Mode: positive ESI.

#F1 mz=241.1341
	55.0176(3%)
	55.0541(12%) C4H7+
	57.0697(2%)
	67.0540(5%) C5H7+
	69.0696(3%)
	71.0489(3%)
	79.0539(4%)
	81.0696(6%) C6H9+
	83.0488(3%)
	83.0852(2%)
	91.0541(3%)
	93.0696(4%) C7H9+
	95.0853(6%) C7H11+
	97.1009(3%)
	99.0437(3%)
	107.0853(6%) C8H11+
	109.0645(2%)
	109.1011(4%)
	125.0960(4%) C8H13O+
	142.0650(2%)
	143.0335(3%)
	143.0728(13%) C10H9N+•
	153.0543(3%)
	169.0761(100%) C11H9N2+ (C4H8O lost)
	214.1230(18%) C14H16NO+ (HCN lost)
Assignment: Ion formula C15H17N2O+; adduct and structure open. Elutes at 6.7 min.

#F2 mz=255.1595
	55.0178(5%) C3H3O+
	55.0542(30%) C4H7+
	57.0698(8%) C4H9+
	67.0541(13%) C5H7+
	69.0698(100%) C5H9+
	71.0490(6%) C4H7O+
	79.0541(12%) C6H7+
	81.0698(19%) C6H9+
	83.0490(15%) C5H7O+
	91.0541(10%) C7H7+
	93.0698(21%) C7H9+
	95.0855(37%) C7H11+
	97.0646(4%) C6H9O+
	99.0441(6%) C5H7O2+
	105.0699(7%) C8H9+
	107.0856(7%) C8H11+
	109.0647(4%) C7H9O+
	109.1013(5%) C8H13+
	111.1169(46%) C8H15+
	117.0546(5%) C5H9O3+
	119.0856(7%) C9H11+
	121.1012(24%) C9H13+
	123.1169(4%)
	127.0390(9%) C6H7O3+
	131.0857(5%) C10H11+
	133.1015(4%)
	139.1118(8%) C9H15O+
	141.0548(4%) C7H9O3+
	145.1016(3%)
	147.1172(4%) C11H15+
	153.0549(9%) C8H9O3+
	175.1122(7%) C12H15O+ (C2H8O3 lost)
	201.1276(3%)
	209.1540(4%) C13H21O2+ (CH2O2 lost)
	219.1381(3%)
	237.1493(8%) C14H21O3+ (H2O lost)
Assignment: Ion formula C14H23O4+; adduct and structure open. Elutes at 6.8 min.

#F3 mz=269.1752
	57.0703(4%) C4H9+
	67.0546(7%) C5H7+
	68.0578(3%)
	69.0702(4%)
	71.0859(100%) C5H11+
	72.0893(52%)
	79.0547(11%) C6H7+
	80.0580(6%)
	81.0704(10%) C6H9+
	82.0737(7%)
	83.0495(3%)
	91.0548(4%) C7H7+
	92.0583(5%)
	93.0705(9%) C7H9+
	94.0738(9%)
	95.0861(7%) C7H11+
	96.0894(5%)
	97.0652(2%)
	99.0811(15%) C6H11O+
	100.0843(8%)
	107.0861(4%)
	108.0897(4%)
	109.0656(3%)
	136.0850(3%)
	136.1211(3%)
	153.0556(2%)
	153.0919(3%)
	154.0592(4%)
	154.0957(6%)
	154.1315(2%)
	155.0710(3%)
	156.0744(2%)
	171.1026(5%)
	172.1064(11%)
Assignment: Ion formula C15H25O4+; adduct and structure open. Elutes at 6.7 min.

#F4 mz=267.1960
	55.0545(63%) C4H7+
	57.0702(17%) C4H9+
	67.0546(50%) C5H7+
	69.0702(37%) C5H9+
	71.0495(14%) C4H7O+
	79.0547(21%) C6H7+
	81.0703(67%) C6H9+
	83.0496(62%) C5H7O+
	83.0859(16%) C6H11+
	91.0548(13%) C7H7+
	93.0704(33%) C7H9+
	95.0861(100%) C7H11+
	97.0653(27%) C6H9O+
	97.1017(8%) C7H13+
	99.0446(11%) C5H7O2+
	105.0705(16%) C8H9+
	107.0862(24%) C8H11+
	109.1019(43%) C8H13+
	113.0603(7%) C6H9O2+
	119.0864(14%) C9H11+
	121.1020(13%) C9H13+
	123.1176(5%) C9H15+
	127.0398(8%) C6H7O3+
	131.0864(8%) C10H11+
	133.1022(12%)
	135.0815(5%)
	135.1178(7%)
	141.0556(9%)
	145.1023(7%)
	147.1178(6%)
	149.1336(9%)
	151.1493(29%)
	173.1343(6%)
	175.1498(12%)
	193.1241(6%)
	249.1875(22%)
Assignment: Ion formula C16H27O3+; adduct and structure open. Elutes at 6.6 min.

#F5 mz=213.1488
	55.0543(94%) C4H7+
	57.0336(10%) C3H5O+
	57.0700(26%) C4H9+
	67.0543(84%) C5H7+
	69.0699(40%) C5H9+
	71.0492(7%) C4H7O+
	73.0648(8%) C4H9O+
	79.0543(32%) C6H7+
	81.0699(96%) C6H9+
	83.0492(11%) C5H7O+
	83.0856(9%) C6H11+
	91.0543(15%) C7H7+
	93.0699(51%) C7H9+
	95.0492(8%) C6H7O+
	95.0856(100%) C7H11+
	97.0649(12%) C6H9O+
	97.1012(18%) C7H13+
	99.0441(9%) C5H7O2+
	105.0700(14%) C8H9+
	107.0856(31%) C8H11+
	109.1013(20%) C8H13+
	111.0805(7%) C7H11O+
	119.0856(10%) C9H11+ (C3H10O3 lost)
	121.1013(20%) C9H13+ (C3H8O3 lost)
	123.0806(9%) C8H11O+ (C4H10O2 lost)
	127.0755(10%) C7H11O2+ (C5H10O lost)
	129.0547(7%) C6H9O3+ (C6H12 lost)
	133.1013(19%) C10H13+ (C2H8O3 lost)
	137.0963(8%) C9H13O+ (C3H8O2 lost)
	141.0912(18%) C8H13O2+ (C4H8O lost)
	149.1327(7%) C11H17+ (CH2O2 + H2O lost)
	155.1068(14%) C9H15O2+ (C3H6O lost)
	157.0861(11%) C8H13O3+ (C4H8 lost)
	159.1170(10%) C12H15+ (3 H2O lost)
	195.1381(42%) C12H19O2+ (H2O lost)
	213.1489(8%) C12H21O3+ precursor
Assignment: Ion formula C12H21O3+; adduct and structure open. Elutes at 6.5 min.

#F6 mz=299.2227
	57.0334(36%) C3H5O+
	57.0698(99%) C4H9+
	67.0541(49%) C5H7+
	69.0698(54%) C5H9+
	71.0491(7%) C4H7O+
	71.0854(31%) C5H11+
	79.0541(14%) C6H7+
	81.0698(72%) C6H9+
	83.0490(34%)
	83.0854(35%) C6H11+
	85.0649(5%) C5H9O+
	85.1011(12%) C6H13+
	91.0545(6%) C7H7+
	93.0699(14%) C7H9+
	95.0854(100%) C7H11+
	97.0646(7%) C6H9O+
	97.1011(12%) C7H13+
	99.0440(5%) C5H7O2+
	105.0700(9%) C8H9+
	107.0855(15%) C8H11+
	109.1011(69%) C8H13+
	111.1171(5%)
	119.0858(4%) C9H11+
	121.1013(7%) C9H13+
	123.0803(4%) C8H11O+
	123.1170(17%) C9H15+
	127.0389(9%)
	133.1012(6%) C10H13+
	135.1162(6%)
	141.0546(9%)
	145.1006(4%) C11H13+
	147.1175(6%) C11H15+
	165.1643(9%)
	181.1221(5%)
	207.1381(7%)
	263.2001(7%)
Assignment: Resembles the [M+H-H2O]+ spectrum of MG 12:0 (m/z 257.2111); the precursor differs by +C2H2O. That gives C17H31O4+. Treat the relationship as a lead only. Elutes at 6.7 min.

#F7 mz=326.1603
	60.0442(6%) C2H6NO+
	70.0651(91%) C4H8N+
	81.0699(4%) C6H9+
	88.0392(100%) C3H6NO2+
	88.0757(2%)
	95.0849(2%)
	98.0600(5%) C5H8NO+
	116.0707(13%) C5H10NO2+
	122.0602(3%)
	130.0864(72%) C6H12NO2+
	158.0806(2%)
	168.0655(3%)
	181.0872(8%)
	200.0917(3%)
	248.1283(2%)
	326.1613(20%) C16H24NO6+ precursor
Assignment: Best ion formula, uncertain: C16H24NO6+. Elutes at 6.8 min.

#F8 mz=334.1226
	70.0650(15%) C4H8N+
	73.0105(36%) C3H5S+
	79.9237(4%)
	90.0370(5%) C3H8NS+
	98.0604(5%) C5H8NO+
	131.0640(8%) C5H11N2S+
	131.9184(4%)
	132.0478(38%) C5H10NOS+
	146.0635(88%) C6H12NOS+
	162.0555(12%) C9H8NO2+
	173.0747(15%) C7H13N2OS+
	203.0820(100%) C11H11N2O2+
	214.1003(4%) C9H16N3OS+
	312.3266(4%)
	334.1227(4%) C16H20N3O3S+ precursor
Assignment: Likely formula C16H19N3O3S ([M+H]+, ion C16H20N3O3S+). Elutes at 6.8 min.

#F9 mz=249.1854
	55.0542(57%) C4H7+
	57.0698(21%) C4H9+
	67.0541(92%) C5H7+
	69.0697(23%) C5H9+
	79.0541(63%) C6H7+
	81.0698(93%) C6H9+
	83.0490(41%) C5H7O+
	91.0542(74%) C7H7+
	93.0698(98%) C7H9+
	95.0491(21%) C6H7O+
	95.0854(100%) C7H11+
	105.0699(100%) C8H9+
	107.0855(75%) C8H11+
	109.1012(59%) C8H13+
	113.0597(50%) C6H9O2+
	117.0698(36%) C9H9+
	119.0856(86%) C9H11+
	121.1011(38%) C9H13+
	123.1167(19%) C9H15+
	129.0701(25%) C10H9+
	131.0856(61%) C10H11+
	133.1012(73%) C10H13+
	135.1170(31%) C10H15+
	143.0858(36%)
	145.1014(54%) C11H13+
	147.1168(36%) C11H15+
	157.1015(34%)
	159.1169(23%) C12H15+ (C4H10O2 lost)
	167.1070(15%) C10H15O2+ (C6H10 lost)
	171.1174(27%) C13H15+ (C3H10O2 lost)
	173.1329(41%) C13H17+ (C3H8O2 lost)
	175.1485(59%) C13H19+ (C3H6O2 lost)
	187.1486(25%) C14H19+ (C2H6O2 lost)
	213.1648(15%)
	231.1743(15%) C16H23O+ (H2O lost)
	249.1857(68%) C16H25O2+ precursor
Assignment: Ion formula C16H25O2+; adduct and structure open. Possibly an in-source product of F4. Elutes at 6.6 min.

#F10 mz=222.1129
	57.0699(1%)
	94.0646(1%) C6H8N+
	104.0490(1%) C7H6N+
	109.0519(8%) C6H7NO+•
	110.0598(4%) C6H8NO+
	122.0596(2%) C7H8NO+
	132.0443(1%)
	134.0595(3%) C8H8NO+ (C4H8O2 lost)
	135.0672(1%)
	136.0392(2%) C7H6NO2+ (C5H10O lost)
	137.0473(1%)
	138.0549(7%) C7H8NO2+ (C5H8O lost)
	146.0592(1%) C9H8NO+ (C3H8O2 lost)
	150.0555(1%) C8H8NO2+ (C4H8O lost)
	152.0707(1%) C8H10NO2+ (C4H6O lost)
	162.0536(1%)
	165.0419(21%) C8H7NO3+•
	166.0498(6%) C8H8NO3+ (C4H8 lost)
	178.0500(5%) C9H8NO3+ (C3H8 lost)
	180.0652(4%) C9H10NO3+ (C3H6 lost)
	182.0452(1%)
	192.0655(2%) C10H10NO3+ (C2H6 lost)
	194.1174(12%) C11H16NO2+ (CO lost)
	222.1126(100%) C12H16NO3+ precursor
Assignment: Likely formula C12H15NO3 ([M+H]+, ion C12H16NO3+). Elutes at 6.6 min.

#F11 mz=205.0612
	55.0542(9%)
	55.9343(8%)
	64.9671(5%)
	67.0544(5%)
	69.0700(6%)
	79.0541(7%) C6H7+
	81.0697(5%)
	91.0544(10%) C7H7+
	93.0697(7%) C7H9+
	94.0285(10%) C5H4NO+
	104.0493(9%) C7H6N+
	105.0698(9%) C8H9+ (C2N2O3 lost)
	107.0855(5%)
	119.0861(7%)
	120.0807(11%)
	125.8275(5%)
	131.0602(14%) C8H7N2+ (C2H2O3 lost)
	131.0859(8%)
	145.1014(6%)
	159.0554(31%) C9H7N2O+ (CH2O2 lost)
	159.1175(6%)
	177.0664(7%) C9H9N2O2+ (CO lost)
	182.8110(5%)
	187.0507(28%) C10H7N2O2+ (H2O lost)
	205.0612(100%) C10H9N2O3+ precursor
Assignment: Ion formula C10H9N2O3+; adduct and structure open. Elutes at 6.5 min.

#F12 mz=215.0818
	53.0386(2%) C4H5+
	81.0698(5%)
	104.0494(26%) C7H6N+
	131.0604(46%) C8H7N2+ (C4H4O2 lost)
	143.0604(5%) C9H7N2+ (C3H4O2 lost)
	159.0554(87%) C9H7N2O+ (C3H4O lost)
	187.0504(100%) C10H7N2O2+ (C2H4 lost)
	205.0609(82%)
	215.0818(7%) C12H11N2O2+ precursor
Assignment: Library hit: nalidixic acid; C12H12N2O3; [M+H-H2O]+; CCn1cc(C(=O)O)c(=O)c2ccc(C)nc21. Elutes at 6.5 min.

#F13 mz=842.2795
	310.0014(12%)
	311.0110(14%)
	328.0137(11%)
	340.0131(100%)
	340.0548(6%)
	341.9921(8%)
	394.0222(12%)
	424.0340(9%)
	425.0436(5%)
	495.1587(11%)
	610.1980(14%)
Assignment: No annotation. Elutes at 6.5 min.

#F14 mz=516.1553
	254.9953(3%)
	255.9993(3%)
	257.0007(3%)
	260.0256(3%)
	261.0324(61%)
	278.0353(30%)
	279.0432(9%)
	287.0196(2%)
	288.0200(29%)
	296.0458(19%)
	305.0236(2%)
	306.0300(4%)
	316.0974(5%)
	317.1002(7%)
	318.0301(100%)
	318.1010(7%)
	320.0094(12%)
	345.0534(26%) C10H12F3N2O8+
	371.0329(80%) C11H10F3N2O9+
	402.0516(17%)
Assignment: Level 4: C17H24F3N5O10 | [M+H]+. Elutes at 6.5 min.

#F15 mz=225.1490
	55.0540(17%) C4H7+
	57.0697(4%)
	67.0540(29%) C5H7+
	69.0696(10%) C5H9+
	71.0489(6%) C4H7O+
	79.0539(10%) C6H7+
	81.0696(17%) C6H9+
	83.0489(16%) C5H7O+
	83.0852(2%)
	91.0539(7%) C7H7+
	93.0696(10%) C7H9+
	95.0489(10%) C6H7O+
	95.0853(8%) C7H11+
	97.0645(7%) C6H9O+
	99.0438(6%) C5H7O2+
	105.0696(7%) C8H9+
	107.0852(14%) C8H11+
	109.0645(3%)
	109.1009(100%) C8H13+
	113.0595(2%)
	119.0853(5%) C9H11+
	121.1010(2%)
	127.0751(5%) C7H11O2+ (C6H10O lost)
	131.0853(2%)
	133.1010(6%) C10H13+ (C3H8O3 lost)
	145.1012(3%)
	161.1324(2%)
	198.0914(5%)
	207.1382(9%) C13H19O2+ (H2O lost)
	225.1489(3%) C13H21O3+ precursor
Assignment: Ion formula C13H21O3+; adduct and structure open. Elutes at 6.6 min.

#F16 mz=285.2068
	57.0698(10%) C4H9+
	67.0541(31%) C5H7+
	69.0698(36%) C5H9+
	71.0490(4%)
	79.0541(14%) C6H7+
	81.0698(51%) C6H9+
	83.0491(35%)
	83.0855(14%) C6H11+
	91.0542(8%) C7H7+
	93.0698(17%) C7H9+
	95.0855(100%) C7H11+
	97.0648(6%) C6H9O+
	97.1011(6%) C7H13+
	99.0440(6%) C5H7O2+
	105.0698(8%) C8H9+
	107.0855(14%) C8H11+
	109.1012(39%) C8H13+
	113.0598(4%)
	119.0855(9%) C9H11+
	121.1012(6%) C9H13+
	127.0391(10%)
	131.0856(5%) C10H11+
	133.1012(7%) C10H13+
	135.0808(4%) C9H11O+
	135.1170(5%) C10H15+
	141.0547(6%)
	145.1013(4%) C11H13+
	147.1168(4%) C11H15+
	151.1483(15%)
	167.1071(4%)
	171.1018(4%)
	173.1329(4%) C13H17+
	175.1486(5%) C13H19+
	193.1230(4%)
	197.1175(3%)
	249.1858(7%)
Assignment: Level 3: related to FA 20:3;O2, with -C4H6 (-54.0470 Da). Ion C16H29O4+, neutral C16H28O4. Treat the relationship as a lead only. Elutes at 6.5 min.

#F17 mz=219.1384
	55.0542(28%) C4H7+
	67.0541(25%) C5H7+
	79.0542(33%) C6H7+
	81.0697(41%) C6H9+
	83.0491(68%) C5H7O+
	91.0542(51%) C7H7+
	93.0698(41%) C7H9+
	95.0492(11%) C6H7O+
	95.0855(19%) C7H11+
	105.0698(76%) C8H9+
	107.0855(33%) C8H11+
	109.0648(14%) C7H9O+
	117.0699(44%) C9H9+
	119.0856(61%) C9H11+
	121.1012(11%) C9H13+ (C5H6O2 lost)
	129.0699(15%) C10H9+ (C4H10O2 lost)
	131.0856(79%) C10H11+ (C4H8O2 lost)
	133.1013(48%) C10H13+ (C4H6O2 lost)
	135.0805(26%) C9H11O+ (C5H8O lost)
	142.0780(12%) C11H10+•
	143.0857(28%) C11H11+ (C3H8O2 lost)
	145.0649(11%) C10H9O+ (C4H10O lost)
	145.1014(100%) C11H13+ (C3H6O2 lost)
	147.1171(27%) C11H15+ (C3H4O2 lost)
	155.0858(19%) C12H11+ (C2H8O2 lost)
	157.1014(25%) C12H13+ (C2H6O2 lost)
	159.0807(22%) C11H11O+ (C3H8O lost)
	159.1170(21%) C12H15+ (C2H4O2 lost)
	161.0963(35%) C11H13O+ (C3H6O lost)
	173.0967(25%) C12H13O+ (C2H6O lost)
	173.1329(58%) C13H17+ (CH2O2 lost)
	175.1122(53%) C12H15O+ (C2H4O lost)
	183.1172(16%) C14H15+ (2 H2O lost)
	186.1044(16%) C13H14O+•
	201.1279(57%) C14H17O+ (H2O lost)
	219.1389(84%) C14H19O2+ precursor
Assignment: Ion formula C14H19O2+; adduct and structure open. Elutes at 6.7 min.

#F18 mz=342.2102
	67.0541(21%) C5H7+
	69.0697(7%) C5H9+
	79.0541(8%) C6H7+
	81.0697(15%) C6H9+
	91.0542(4%) C7H7+
	93.0698(17%) C7H9+
	95.0854(100%) C7H11+
	97.1013(4%)
	102.0007(12%) C3H4NOS+
	105.0699(3%)
	106.9918(3%)
	107.0853(10%) C8H11+
	109.1011(13%) C8H13+
	112.1111(3%)
	119.0855(4%)
	121.1011(16%) C9H13+
	123.0806(8%) C8H11O+
	123.1169(4%)
	133.1015(7%) C10H13+
	135.1169(21%) C10H15+
	137.0961(4%) C9H13O+
	140.1072(4%)
	145.1012(3%)
	147.1169(5%) C11H15+
	149.1326(9%) C11H17+
	161.1326(4%)
	168.1386(3%)
	172.0793(8%) C8H14NOS+
	176.0712(3%)
	187.0179(5%)
	205.0294(6%)
	215.1801(7%) C16H23+
	217.1950(9%) C16H25+
	235.2065(8%) C16H27O+
	250.2170(9%) C16H28NO+ (C2H4O2S lost)
	252.2326(10%) C16H30NO+ (C2H2O2S lost)
Assignment: Ion formula C18H32NO3S+; adduct and structure open. Elutes at 6.6 min.

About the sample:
Organism: Streptomyces coelicolor
Mass spectrometer: Orbitrap ID-X
Run details: method: Orbitrap ID-X LC-MS/MS; extract: ethyl acetate
Study: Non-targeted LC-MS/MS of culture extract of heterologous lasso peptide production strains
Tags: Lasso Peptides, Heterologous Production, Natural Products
